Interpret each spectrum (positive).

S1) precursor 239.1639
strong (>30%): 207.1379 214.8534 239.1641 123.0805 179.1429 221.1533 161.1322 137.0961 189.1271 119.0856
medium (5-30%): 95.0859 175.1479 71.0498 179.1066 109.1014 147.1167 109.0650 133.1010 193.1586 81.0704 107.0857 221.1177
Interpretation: The ion is C14H23O3+. Estimated probability 1.00. It comes off at 8.3 min.
Annotated peaks: m/z 71.0498 C4H7O+; m/z 81.0704 C6H9+; m/z 95.0859 C7H11+; m/z 107.0857 C8H11+; m/z 109.0650 C7H9O+; m/z 109.1014 C8H13+; m/z 119.0856 C9H11+; m/z 123.0805 C8H11O+; m/z 133.1010 C10H13+; m/z 137.0961 C9H13O+; m/z 147.1167 C11H15+ loss of C3H8O3; m/z 161.1322 C12H17+ loss of C2H6O3; m/z 175.1479 C13H19+ loss of CH2O2 + H2O; m/z 179.1066 C11H15O2+ loss of C3H8O; m/z 179.1429 C12H19O+ loss of C2H4O2; m/z 189.1271 C13H17O+ loss of CH6O2; m/z 193.1586 C13H21O+ loss of CH2O2; m/z 207.1379 C13H19O2+ loss of CH4O; m/z 221.1533 C14H21O2+ loss of H2O; m/z 239.1641 C14H23O3+ precursor

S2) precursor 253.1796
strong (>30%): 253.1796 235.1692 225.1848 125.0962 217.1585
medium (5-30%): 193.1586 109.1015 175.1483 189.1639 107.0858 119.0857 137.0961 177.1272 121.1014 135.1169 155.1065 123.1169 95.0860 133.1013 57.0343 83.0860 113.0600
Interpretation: The ion is C15H25O3+. Estimated probability 1.00. It comes off at 8.3 min.
Annotated peaks: m/z 57.0343 C3H5O+; m/z 83.0860 C6H11+; m/z 95.0860 C7H11+; m/z 107.0858 C8H11+; m/z 109.1015 C8H13+; m/z 113.0600 C6H9O2+; m/z 119.0857 C9H11+; m/z 121.1014 C9H13+; m/z 123.1169 C9H15+; m/z 125.0962 C8H13O+; m/z 133.1013 C10H13+; m/z 135.1169 C10H15+; m/z 137.0961 C9H13O+; m/z 155.1065 C9H15O2+ loss of C6H10O; m/z 175.1483 C13H19+ loss of C2H6O3; m/z 177.1272 C12H17O+ loss of C3H8O2; m/z 189.1639 C14H21+ loss of CH2O2 + H2O; m/z 193.1586 C13H21O+ loss of C2H4O2; m/z 217.1585 C15H21O+ loss of 2 H2O; m/z 225.1848 C14H25O2+ loss of CO; m/z 235.1692 C15H23O2+ loss of H2O; m/z 253.1796 C15H25O3+ precursor

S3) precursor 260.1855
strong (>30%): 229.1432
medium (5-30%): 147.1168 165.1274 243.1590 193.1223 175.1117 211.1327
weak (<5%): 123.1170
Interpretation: The ion is C13H26NO4+. Estimated probability 1.00. It comes off at 8.4 min.
Annotated peaks: m/z 123.1170 C9H15+; m/z 147.1168 C11H15+; m/z 165.1274 C11H17O+ loss of C2H9NO3; m/z 175.1117 C12H15O+ loss of CH11NO3; m/z 193.1223 C12H17O2+ loss of CH9NO2; m/z 211.1327 C12H19O3+ loss of CH7NO; m/z 229.1432 C12H21O4+ loss of CH5N; m/z 243.1590 C13H23O4+ loss of NH3

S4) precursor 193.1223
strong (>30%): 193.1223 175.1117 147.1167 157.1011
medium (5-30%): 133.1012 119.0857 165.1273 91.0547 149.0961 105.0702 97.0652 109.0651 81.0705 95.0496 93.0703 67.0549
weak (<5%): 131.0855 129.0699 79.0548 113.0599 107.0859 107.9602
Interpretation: The ion is C12H17O2+. Estimated probability 1.00. It comes off at 8.4 min.
Annotated peaks: m/z 67.0549 C5H7+; m/z 79.0548 C6H7+; m/z 81.0705 C6H9+; m/z 91.0547 C7H7+; m/z 93.0703 C7H9+; m/z 95.0496 C6H7O+ loss of C6H10O; m/z 97.0652 C6H9O+ loss of C6H8O; m/z 105.0702 C8H9+ loss of C4H8O2; m/z 107.0859 C8H11+ loss of C4H6O2; m/z 109.0651 C7H9O+ loss of C5H8O; m/z 113.0599 C6H9O2+ loss of C6H8; m/z 119.0857 C9H11+ loss of C3H6O2; m/z 129.0699 C10H9+ loss of C2H8O2; m/z 131.0855 C10H11+ loss of C2H6O2; m/z 133.1012 C10H13+ loss of C2H4O2; m/z 147.1167 C11H15+ loss of CH2O2; m/z 149.0961 C10H13O+ loss of C2H4O; m/z 157.1011 C12H13+ loss of 2 H2O; m/z 165.1273 C11H17O+ loss of CO; m/z 175.1117 C12H15O+ loss of H2O; m/z 193.1223 C12H17O2+ precursor

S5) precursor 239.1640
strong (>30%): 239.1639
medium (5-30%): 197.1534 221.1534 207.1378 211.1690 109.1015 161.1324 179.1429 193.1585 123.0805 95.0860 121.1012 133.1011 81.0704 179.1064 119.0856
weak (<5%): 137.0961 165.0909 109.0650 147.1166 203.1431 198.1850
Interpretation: The ion is C14H23O3+. Estimated probability 1.00. It comes off at 8.4 min.
Annotated peaks: m/z 81.0704 C6H9+; m/z 95.0860 C7H11+; m/z 109.0650 C7H9O+; m/z 109.1015 C8H13+; m/z 119.0856 C9H11+; m/z 121.1012 C9H13+; m/z 123.0805 C8H11O+; m/z 133.1011 C10H13+; m/z 137.0961 C9H13O+; m/z 147.1166 C11H15+ loss of C3H8O3; m/z 161.1324 C12H17+ loss of C2H6O3; m/z 165.0909 C10H13O2+ loss of C4H10O; m/z 179.1064 C11H15O2+ loss of C3H8O; m/z 179.1429 C12H19O+ loss of C2H4O2; m/z 193.1585 C13H21O+ loss of CH2O2; m/z 197.1534 C12H21O2+ loss of C2H2O; m/z 203.1431 C14H19O+ loss of 2 H2O; m/z 207.1378 C13H19O2+ loss of CH4O; m/z 211.1690 C13H23O2+ loss of CO; m/z 221.1534 C14H21O2+ loss of H2O; m/z 239.1639 C14H23O3+ precursor

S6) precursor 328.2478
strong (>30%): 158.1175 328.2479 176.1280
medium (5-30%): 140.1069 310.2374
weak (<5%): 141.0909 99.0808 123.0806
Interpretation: Level 3: C18H33NO4 | [M+H]+ | CC(C)CC1NC(=O)CCCCCCCC(C)OC(=O)CC1O or isomer. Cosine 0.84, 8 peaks. It comes off at 8.4 min.
Annotated peaks: m/z 123.0806 C8H11O+; m/z 140.1069 C8H14NO+; m/z 158.1175 C8H16NO2+; m/z 176.1280 C8H18NO3+; m/z 310.2374 C18H32NO3+ loss of H2O; m/z 328.2479 C18H34NO4+ precursor

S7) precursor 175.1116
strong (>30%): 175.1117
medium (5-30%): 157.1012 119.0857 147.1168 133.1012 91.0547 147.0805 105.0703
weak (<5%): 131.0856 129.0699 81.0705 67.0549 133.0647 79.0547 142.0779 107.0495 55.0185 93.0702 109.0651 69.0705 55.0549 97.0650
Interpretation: The ion is C12H15O+. May be an in-source fragment. Estimated probability 1.00. May be an in-source fragment of S4. It comes off at 8.4 min.
Annotated peaks: m/z 55.0185 C3H3O+; m/z 55.0549 C4H7+; m/z 67.0549 C5H7+; m/z 69.0705 C5H9+; m/z 79.0547 C6H7+ loss of C6H8O; m/z 81.0705 C6H9+ loss of C6H6O; m/z 91.0547 C7H7+ loss of C5H8O; m/z 93.0702 C7H9+ loss of C5H6O; m/z 97.0650 C6H9O+ loss of C6H6; m/z 105.0703 C8H9+ loss of C4H6O; m/z 107.0495 C7H7O+ loss of C5H8; m/z 109.0651 C7H9O+ loss of C5H6; m/z 119.0857 C9H11+ loss of C3H4O; m/z 129.0699 C10H9+ loss of C2H6O; m/z 131.0856 C10H11+ loss of C2H4O; m/z 133.0647 C9H9O+ loss of C3H6; m/z 133.1012 C10H13+ loss of C2H2O; m/z 147.0805 C10H11O+ loss of C2H4; m/z 147.1168 C11H15+ loss of CO; m/z 157.1012 C12H13+ loss of H2O; m/z 175.1117 C12H15O+ precursor

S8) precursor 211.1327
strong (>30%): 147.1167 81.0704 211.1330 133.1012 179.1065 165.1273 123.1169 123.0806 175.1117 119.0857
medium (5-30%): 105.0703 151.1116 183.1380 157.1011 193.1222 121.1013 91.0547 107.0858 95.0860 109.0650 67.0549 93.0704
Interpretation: The ion is C12H19O3+. Estimated probability 1.00. It comes off at 8.4 min.
Annotated peaks: m/z 67.0549 C5H7+; m/z 81.0704 C6H9+; m/z 91.0547 C7H7+; m/z 93.0704 C7H9+; m/z 95.0860 C7H11+; m/z 105.0703 C8H9+; m/z 107.0858 C8H11+; m/z 109.0650 C7H9O+; m/z 119.0857 C9H11+ loss of C3H8O3; m/z 121.1013 C9H13+ loss of C3H6O3; m/z 123.0806 C8H11O+ loss of C4H8O2; m/z 123.1169 C9H15+ loss of C3H4O3; m/z 133.1012 C10H13+ loss of C2H6O3; m/z 147.1167 C11H15+ loss of CH2O2 + H2O; m/z 151.1116 C10H15O+ loss of C2H4O2; m/z 157.1011 C12H13+ loss of 3 H2O; m/z 165.1273 C11H17O+ loss of CH2O2; m/z 175.1117 C12H15O+ loss of 2 H2O; m/z 179.1065 C11H15O2+ loss of CH4O; m/z 183.1380 C11H19O2+ loss of CO; m/z 193.1222 C12H17O2+ loss of H2O; m/z 211.1330 C12H19O3+ precursor

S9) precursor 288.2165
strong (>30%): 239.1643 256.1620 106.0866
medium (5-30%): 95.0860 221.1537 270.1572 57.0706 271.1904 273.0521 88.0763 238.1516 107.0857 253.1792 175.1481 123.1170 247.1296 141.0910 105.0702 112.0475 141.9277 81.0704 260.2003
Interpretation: The ion is C15H30NO4+. Estimated probability 0.97. It comes off at 8.4 min.
Annotated peaks: m/z 57.0706 C4H9+; m/z 81.0704 C6H9+; m/z 88.0763 C4H10NO+; m/z 95.0860 C7H11+; m/z 105.0702 C8H9+; m/z 106.0866 C4H12NO2+; m/z 107.0857 C8H11+; m/z 123.1170 C9H15+; m/z 141.0910 C8H13O2+; m/z 175.1481 C13H19+; m/z 221.1537 C14H21O2+ loss of CH9NO2; m/z 239.1643 C14H23O3+ loss of CH7NO; m/z 271.1904 C15H27O4+ loss of NH3
Ranked candidates for C15H26O4 [M+NH4]+: CCCCCCCCC1OC(=O)C2OC(OC)CC12 0.11; methyl 11-(1,3-dioxolan-2-yl)undec-9-enoate, COC(=O)CCCCCCCC=CCC1OCCO1 0.07; methyl 9-(4-methyl-5-oxooxolan-2-yl)nonanoate, COC(=O)CCCCCCCCC1CC(C)C(=O)O1 0.05; something else 0.77

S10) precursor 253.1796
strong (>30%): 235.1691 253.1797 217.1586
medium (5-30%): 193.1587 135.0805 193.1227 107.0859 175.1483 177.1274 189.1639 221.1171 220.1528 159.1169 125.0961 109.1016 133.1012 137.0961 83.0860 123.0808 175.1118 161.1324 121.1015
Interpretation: The ion is C15H25O3+. Estimated probability 1.00. It comes off at 8.4 min.
Annotated peaks: m/z 83.0860 C6H11+; m/z 107.0859 C8H11+; m/z 109.1016 C8H13+; m/z 121.1015 C9H13+; m/z 123.0808 C8H11O+; m/z 125.0961 C8H13O+; m/z 133.1012 C10H13+; m/z 135.0805 C9H11O+; m/z 137.0961 C9H13O+; m/z 159.1169 C12H15+ loss of C3H10O3; m/z 161.1324 C12H17+ loss of C3H8O3; m/z 175.1118 C12H15O+ loss of C3H10O2; m/z 175.1483 C13H19+ loss of C2H6O3; m/z 177.1274 C12H17O+ loss of C3H8O2; m/z 189.1639 C14H21+ loss of CH2O2 + H2O; m/z 193.1227 C12H17O2+ loss of C3H8O; m/z 193.1587 C13H21O+ loss of C2H4O2; m/z 217.1586 C15H21O+ loss of 2 H2O; m/z 235.1691 C15H23O2+ loss of H2O; m/z 253.1797 C15H25O3+ precursor

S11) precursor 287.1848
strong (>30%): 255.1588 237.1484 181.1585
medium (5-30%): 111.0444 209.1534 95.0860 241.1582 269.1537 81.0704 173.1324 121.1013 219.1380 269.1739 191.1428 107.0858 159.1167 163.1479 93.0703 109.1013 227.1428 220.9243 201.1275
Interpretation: Likely formula C15H26O5 ([M+H]+, ion C15H27O5+). Estimated probability 0.98. It comes off at 8.5 min.
Annotated peaks: m/z 81.0704 C6H9+; m/z 93.0703 C7H9+; m/z 95.0860 C7H11+; m/z 107.0858 C8H11+; m/z 109.1013 C8H13+; m/z 111.0444 C6H7O2+; m/z 121.1013 C9H13+; m/z 159.1167 C12H15+; m/z 163.1479 C12H19+; m/z 173.1324 C13H17+; m/z 181.1585 C12H21O+; m/z 191.1428 C13H19O+ loss of C2H8O4; m/z 201.1275 C14H17O+ loss of CH10O4; m/z 209.1534 C13H21O2+ loss of C2H6O3; m/z 219.1380 C14H19O2+ loss of CH8O3; m/z 237.1484 C14H21O3+ loss of CH6O2; m/z 255.1588 C14H23O4+ loss of CH4O
Ranked candidates for C15H26O5 [M+H]+: COC(=O)CCC(=O)CCCCCCCCCC(=O)O (in silico) 0.06; 4-oxopentadecanedioic acid, O=C(O)CCCCCCCCCCC(=O)CCC(=O)O 0.04; something else 0.90

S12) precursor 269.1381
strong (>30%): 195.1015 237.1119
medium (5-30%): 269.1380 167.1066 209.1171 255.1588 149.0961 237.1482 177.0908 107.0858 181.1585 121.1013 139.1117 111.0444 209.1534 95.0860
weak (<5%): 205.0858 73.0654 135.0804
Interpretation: Likely formula C14H20O5 ([M+H]+, ion C14H21O5+). Estimated probability 0.95. It comes off at 8.5 min.
Annotated peaks: m/z 73.0654 C4H9O+; m/z 95.0860 C7H11+; m/z 107.0858 C8H11+; m/z 111.0444 C6H7O2+; m/z 121.1013 C9H13+; m/z 135.0804 C9H11O+; m/z 139.1117 C9H15O+; m/z 149.0961 C10H13O+; m/z 167.1066 C10H15O2+; m/z 177.0908 C11H13O2+ loss of C3H8O3; m/z 181.1585 C12H21O+ loss of C2O4; m/z 195.1015 C11H15O3+ loss of C3H6O2; m/z 205.0858 C12H13O3+ loss of C2H8O2; m/z 209.1171 C12H17O3+ loss of C2H4O2; m/z 237.1119 C13H17O4+ loss of CH4O; m/z 269.1380 C14H21O5+ precursor

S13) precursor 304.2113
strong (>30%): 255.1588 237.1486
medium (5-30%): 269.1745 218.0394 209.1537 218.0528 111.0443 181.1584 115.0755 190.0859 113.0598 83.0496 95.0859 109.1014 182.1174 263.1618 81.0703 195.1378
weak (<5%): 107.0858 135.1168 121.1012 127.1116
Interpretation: Likely formula C15H26O5 ([M+NH4]+, ion C15H30NO5+). Estimated probability 0.94. It comes off at 8.5 min.
Annotated peaks: m/z 81.0703 C6H9+; m/z 83.0496 C5H7O+; m/z 95.0859 C7H11+; m/z 107.0858 C8H11+; m/z 109.1014 C8H13+; m/z 111.0443 C6H7O2+; m/z 113.0598 C6H9O2+; m/z 115.0755 C6H11O2+; m/z 121.1012 C9H13+; m/z 127.1116 C8H15O+; m/z 135.1168 C10H15+; m/z 181.1584 C12H21O+; m/z 195.1378 C12H19O2+; m/z 209.1537 C13H21O2+ loss of C2H9NO3; m/z 237.1486 C14H21O3+ loss of CH9NO2; m/z 255.1588 C14H23O4+ loss of CH7NO; m/z 269.1745 C15H25O4+ loss of H2O + NH3

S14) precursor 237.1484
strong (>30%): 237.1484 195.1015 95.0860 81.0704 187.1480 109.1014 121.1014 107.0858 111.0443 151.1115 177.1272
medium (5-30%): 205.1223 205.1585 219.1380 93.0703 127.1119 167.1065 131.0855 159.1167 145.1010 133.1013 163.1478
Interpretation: The ion is C14H21O3+. Estimated probability 1.00. May be an in-source fragment of S11. It comes off at 8.5 min.
Annotated peaks: m/z 81.0704 C6H9+; m/z 93.0703 C7H9+; m/z 95.0860 C7H11+; m/z 107.0858 C8H11+; m/z 109.1014 C8H13+; m/z 111.0443 C6H7O2+; m/z 121.1014 C9H13+; m/z 127.1119 C8H15O+; m/z 131.0855 C10H11+; m/z 133.1013 C10H13+; m/z 145.1010 C11H13+ loss of C3H8O3; m/z 151.1115 C10H15O+ loss of C4H6O2; m/z 159.1167 C12H15+ loss of C2H6O3; m/z 163.1478 C12H19+ loss of C2H2O3; m/z 167.1065 C10H15O2+ loss of C4H6O; m/z 177.1272 C12H17O+ loss of C2H4O2; m/z 195.1015 C11H15O3+ loss of C3H6; m/z 205.1223 C13H17O2+ loss of CH4O; m/z 219.1380 C14H19O2+ loss of H2O; m/z 237.1484 C14H21O3+ precursor

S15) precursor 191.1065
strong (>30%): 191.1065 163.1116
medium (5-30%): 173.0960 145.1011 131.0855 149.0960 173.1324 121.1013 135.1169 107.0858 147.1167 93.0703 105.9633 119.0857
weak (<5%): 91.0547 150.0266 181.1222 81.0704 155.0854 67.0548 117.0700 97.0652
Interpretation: The ion is C12H15O2+. Estimated probability 1.00. It comes off at 8.5 min.
Annotated peaks: m/z 67.0548 C5H7+; m/z 81.0704 C6H9+; m/z 91.0547 C7H7+; m/z 93.0703 C7H9+ loss of C5H6O2; m/z 97.0652 C6H9O+ loss of C6H6O; m/z 107.0858 C8H11+ loss of C4H4O2; m/z 117.0700 C9H9+ loss of C3H6O2; m/z 119.0857 C9H11+ loss of C3H4O2; m/z 121.1013 C9H13+ loss of C3H2O2; m/z 131.0855 C10H11+ loss of C2H4O2; m/z 135.1169 C10H15+ loss of C2O2; m/z 145.1011 C11H13+ loss of CH2O2; m/z 147.1167 C11H15+ loss of CO2; m/z 149.0960 C10H13O+ loss of C2H2O; m/z 155.0854 C12H11+ loss of 2 H2O; m/z 163.1116 C11H15O+ loss of CO; m/z 173.0960 C12H13O+ loss of H2O; m/z 191.1065 C12H15O2+ precursor

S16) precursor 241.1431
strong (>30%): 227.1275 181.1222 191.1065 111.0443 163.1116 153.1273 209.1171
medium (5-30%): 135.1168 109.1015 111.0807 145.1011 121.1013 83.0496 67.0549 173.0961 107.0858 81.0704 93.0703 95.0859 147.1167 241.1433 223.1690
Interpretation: The ion is C13H21O4+. Estimated probability 0.99. It comes off at 8.5 min.
Annotated peaks: m/z 67.0549 C5H7+; m/z 81.0704 C6H9+; m/z 83.0496 C5H7O+; m/z 93.0703 C7H9+; m/z 95.0859 C7H11+; m/z 107.0858 C8H11+; m/z 109.1015 C8H13+; m/z 111.0443 C6H7O2+; m/z 111.0807 C7H11O+; m/z 121.1013 C9H13+; m/z 135.1168 C10H15+; m/z 145.1011 C11H13+ loss of C2H8O4; m/z 147.1167 C11H15+ loss of C2H6O4; m/z 153.1273 C10H17O+ loss of C3H4O3; m/z 163.1116 C11H15O+ loss of C2H6O3; m/z 173.0961 C12H13O+ loss of CH8O3; m/z 181.1222 C11H17O2+ loss of C2H4O2; m/z 191.1065 C12H15O2+ loss of CH6O2; m/z 209.1171 C12H17O3+ loss of CH4O; m/z 227.1275 C12H19O4+ loss of CH2; m/z 241.1433 C13H21O4+ precursor

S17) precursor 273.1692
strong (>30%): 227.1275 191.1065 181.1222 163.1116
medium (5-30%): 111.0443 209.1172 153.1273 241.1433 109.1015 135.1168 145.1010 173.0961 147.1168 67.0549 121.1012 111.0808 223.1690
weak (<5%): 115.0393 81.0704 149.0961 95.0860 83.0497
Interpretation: Likely formula C14H24O5 ([M+H]+, ion C14H25O5+). Estimated probability 1.00. It comes off at 8.5 min.
Annotated peaks: m/z 67.0549 C5H7+; m/z 81.0704 C6H9+; m/z 83.0497 C5H7O+; m/z 95.0860 C7H11+; m/z 109.1015 C8H13+; m/z 111.0443 C6H7O2+; m/z 111.0808 C7H11O+; m/z 115.0393 C5H7O3+; m/z 121.1012 C9H13+; m/z 135.1168 C10H15+; m/z 145.1010 C11H13+; m/z 147.1168 C11H15+; m/z 149.0961 C10H13O+; m/z 153.1273 C10H17O+; m/z 163.1116 C11H15O+; m/z 173.0961 C12H13O+; m/z 181.1222 C11H17O2+ loss of C3H8O3; m/z 191.1065 C12H15O2+ loss of C2H10O3; m/z 209.1172 C12H17O3+ loss of C2H8O2; m/z 227.1275 C12H19O4+ loss of C2H6O; m/z 241.1433 C13H21O4+ loss of CH4O

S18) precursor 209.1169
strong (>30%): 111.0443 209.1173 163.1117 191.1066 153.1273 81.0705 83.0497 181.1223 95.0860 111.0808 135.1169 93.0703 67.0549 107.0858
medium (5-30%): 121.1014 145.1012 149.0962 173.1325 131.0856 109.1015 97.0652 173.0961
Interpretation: The ion is C12H17O3+. Estimated probability 1.00. May be an in-source fragment of S16. It comes off at 8.6 min.
Annotated peaks: m/z 67.0549 C5H7+; m/z 81.0705 C6H9+; m/z 83.0497 C5H7O+; m/z 93.0703 C7H9+; m/z 95.0860 C7H11+; m/z 97.0652 C6H9O+; m/z 107.0858 C8H11+; m/z 109.1015 C8H13+; m/z 111.0443 C6H7O2+ loss of C6H10O; m/z 111.0808 C7H11O+ loss of C5H6O2; m/z 121.1014 C9H13+ loss of C3H4O3; m/z 131.0856 C10H11+ loss of C2H6O3; m/z 135.1169 C10H15+ loss of C2H2O3; m/z 145.1012 C11H13+ loss of CH2O2 + H2O; m/z 149.0962 C10H13O+ loss of C2H4O2; m/z 153.1273 C10H17O+ loss of C2O2; m/z 163.1117 C11H15O+ loss of CH2O2; m/z 173.0961 C12H13O+ loss of 2 H2O; m/z 181.1223 C11H17O2+ loss of CO; m/z 191.1066 C12H15O2+ loss of H2O; m/z 209.1173 C12H17O3+ precursor

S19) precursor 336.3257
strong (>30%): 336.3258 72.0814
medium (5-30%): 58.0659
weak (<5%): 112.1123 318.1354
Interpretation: The ion is C22H42NO+. Estimated probability 0.93. It comes off at 8.6 min.
Annotated peaks: m/z 58.0659 C3H8N+; m/z 72.0814 C4H10N+; m/z 112.1123 C7H14N+; m/z 336.3258 C22H42NO+ precursor

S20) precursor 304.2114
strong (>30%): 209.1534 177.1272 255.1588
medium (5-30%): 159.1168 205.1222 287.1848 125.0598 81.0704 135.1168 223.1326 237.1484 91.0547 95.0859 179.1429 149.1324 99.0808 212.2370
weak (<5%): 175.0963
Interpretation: The ion is C15H30NO5+. Estimated probability 1.00. It comes off at 8.6 min.
Annotated peaks: m/z 81.0704 C6H9+; m/z 91.0547 C7H7+; m/z 95.0859 C7H11+; m/z 99.0808 C6H11O+; m/z 125.0598 C7H9O2+; m/z 135.1168 C10H15+; m/z 149.1324 C11H17+; m/z 159.1168 C12H15+; m/z 175.0963 C8H15O4+; m/z 177.1272 C12H17O+; m/z 179.1429 C12H19O+; m/z 205.1222 C13H17O2+ loss of C2H13NO3; m/z 209.1534 C13H21O2+ loss of C2H9NO3; m/z 223.1326 C13H19O3+ loss of C2H11NO2; m/z 237.1484 C14H21O3+ loss of CH9NO2; m/z 255.1588 C14H23O4+ loss of CH7NO; m/z 287.1848 C15H27O5+ loss of NH3

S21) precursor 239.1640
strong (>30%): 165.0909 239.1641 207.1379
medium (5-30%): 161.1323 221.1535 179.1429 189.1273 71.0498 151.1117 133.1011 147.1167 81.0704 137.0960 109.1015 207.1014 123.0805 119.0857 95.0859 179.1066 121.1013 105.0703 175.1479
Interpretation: The ion is C14H23O3+. Estimated probability 1.00. It comes off at 8.6 min.
Annotated peaks: m/z 71.0498 C4H7O+; m/z 81.0704 C6H9+; m/z 95.0859 C7H11+; m/z 105.0703 C8H9+; m/z 109.1015 C8H13+; m/z 119.0857 C9H11+; m/z 121.1013 C9H13+; m/z 123.0805 C8H11O+; m/z 133.1011 C10H13+; m/z 137.0960 C9H13O+; m/z 147.1167 C11H15+ loss of C3H8O3; m/z 151.1117 C10H15O+ loss of C4H8O2; m/z 161.1323 C12H17+ loss of C2H6O3; m/z 165.0909 C10H13O2+ loss of C4H10O; m/z 175.1479 C13H19+ loss of CH2O2 + H2O; m/z 179.1066 C11H15O2+ loss of C3H8O; m/z 179.1429 C12H19O+ loss of C2H4O2; m/z 189.1273 C13H17O+ loss of CH6O2; m/z 207.1379 C13H19O2+ loss of CH4O; m/z 221.1535 C14H21O2+ loss of H2O; m/z 239.1641 C14H23O3+ precursor

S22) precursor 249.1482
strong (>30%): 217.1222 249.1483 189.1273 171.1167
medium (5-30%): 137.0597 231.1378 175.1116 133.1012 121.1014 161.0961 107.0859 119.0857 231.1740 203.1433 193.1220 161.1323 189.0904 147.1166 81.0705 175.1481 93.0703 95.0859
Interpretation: The ion is C15H21O3+. Estimated probability 1.00. It comes off at 8.6 min.
Annotated peaks: m/z 81.0705 C6H9+; m/z 93.0703 C7H9+; m/z 95.0859 C7H11+; m/z 107.0859 C8H11+; m/z 119.0857 C9H11+; m/z 121.1014 C9H13+; m/z 133.1012 C10H13+; m/z 137.0597 C8H9O2+; m/z 147.1166 C11H15+; m/z 161.0961 C11H13O+ loss of C4H8O2; m/z 161.1323 C12H17+ loss of C3H4O3; m/z 171.1167 C13H15+ loss of C2H6O3; m/z 175.1116 C12H15O+ loss of C3H6O2; m/z 175.1481 C13H19+ loss of C2H2O3; m/z 189.0904 C12H13O2+ loss of C3H8O; m/z 189.1273 C13H17O+ loss of C2H4O2; m/z 193.1220 C12H17O2+ loss of C3H4O; m/z 203.1433 C14H19O+ loss of CH2O2; m/z 217.1222 C14H17O2+ loss of CH4O; m/z 231.1378 C15H19O2+ loss of H2O; m/z 249.1483 C15H21O3+ precursor

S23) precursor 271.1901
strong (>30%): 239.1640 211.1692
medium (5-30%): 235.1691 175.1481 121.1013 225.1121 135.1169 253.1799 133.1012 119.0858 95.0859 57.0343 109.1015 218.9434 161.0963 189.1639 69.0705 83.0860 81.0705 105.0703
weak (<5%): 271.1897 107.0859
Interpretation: Likely formula C15H26O4 ([M+H]+, ion C15H27O4+). Estimated probability 0.94. It comes off at 8.7 min.
Annotated peaks: m/z 57.0343 C3H5O+; m/z 69.0705 C5H9+; m/z 81.0705 C6H9+; m/z 83.0860 C6H11+; m/z 95.0859 C7H11+; m/z 105.0703 C8H9+; m/z 107.0859 C8H11+; m/z 109.1015 C8H13+; m/z 119.0858 C9H11+; m/z 121.1013 C9H13+; m/z 133.1012 C10H13+; m/z 135.1169 C10H15+; m/z 175.1481 C13H19+ loss of C2H8O4; m/z 189.1639 C14H21+ loss of CH6O4; m/z 211.1692 C13H23O2+ loss of C2H4O2; m/z 235.1691 C15H23O2+ loss of 2 H2O; m/z 239.1640 C14H23O3+ loss of CH4O; m/z 253.1799 C15H25O3+ loss of H2O; m/z 271.1897 C15H27O4+ precursor

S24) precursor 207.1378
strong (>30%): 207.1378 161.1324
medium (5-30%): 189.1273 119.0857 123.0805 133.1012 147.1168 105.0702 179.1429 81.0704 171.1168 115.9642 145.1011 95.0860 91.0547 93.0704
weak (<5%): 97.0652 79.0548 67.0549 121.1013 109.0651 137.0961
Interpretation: The ion is C13H19O2+. Estimated probability 1.00. It comes off at 8.7 min.
Annotated peaks: m/z 67.0549 C5H7+; m/z 79.0548 C6H7+; m/z 81.0704 C6H9+; m/z 91.0547 C7H7+; m/z 93.0704 C7H9+; m/z 95.0860 C7H11+; m/z 97.0652 C6H9O+; m/z 105.0702 C8H9+; m/z 109.0651 C7H9O+ loss of C6H10O; m/z 119.0857 C9H11+ loss of C4H8O2; m/z 121.1013 C9H13+ loss of C4H6O2; m/z 123.0805 C8H11O+ loss of C5H8O; m/z 133.1012 C10H13+ loss of C3H6O2; m/z 137.0961 C9H13O+ loss of C4H6O; m/z 145.1011 C11H13+ loss of C2H6O2; m/z 147.1168 C11H15+ loss of C2H4O2; m/z 161.1324 C12H17+ loss of CH2O2; m/z 171.1168 C13H15+ loss of 2 H2O; m/z 179.1429 C12H19O+ loss of CO; m/z 189.1273 C13H17O+ loss of H2O; m/z 207.1378 C13H19O2+ precursor

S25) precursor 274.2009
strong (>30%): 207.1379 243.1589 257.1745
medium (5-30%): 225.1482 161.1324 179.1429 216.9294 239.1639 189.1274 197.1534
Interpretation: The ion is C14H28NO4+. Estimated probability 1.00. It comes off at 8.7 min.
Annotated peaks: m/z 161.1324 C12H17+; m/z 179.1429 C12H19O+ loss of C2H9NO3; m/z 189.1274 C13H17O+ loss of CH11NO3; m/z 197.1534 C12H21O2+ loss of C2H7NO2; m/z 207.1379 C13H19O2+ loss of CH9NO2; m/z 225.1482 C13H21O3+ loss of CH7NO; m/z 239.1639 C14H23O3+ loss of H2O + NH3; m/z 243.1589 C13H23O4+ loss of CH5N; m/z 257.1745 C14H25O4+ loss of NH3

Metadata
Study organism: Synechococcus and Environmental
Mass spectrometer: Q-Exactive HF
Study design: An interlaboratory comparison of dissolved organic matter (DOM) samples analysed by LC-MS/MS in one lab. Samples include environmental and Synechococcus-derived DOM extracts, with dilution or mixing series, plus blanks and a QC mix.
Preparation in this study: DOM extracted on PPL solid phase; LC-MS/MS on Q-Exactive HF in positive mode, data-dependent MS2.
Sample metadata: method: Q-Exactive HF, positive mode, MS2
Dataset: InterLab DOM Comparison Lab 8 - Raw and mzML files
Tags: InterLab DOM Samples
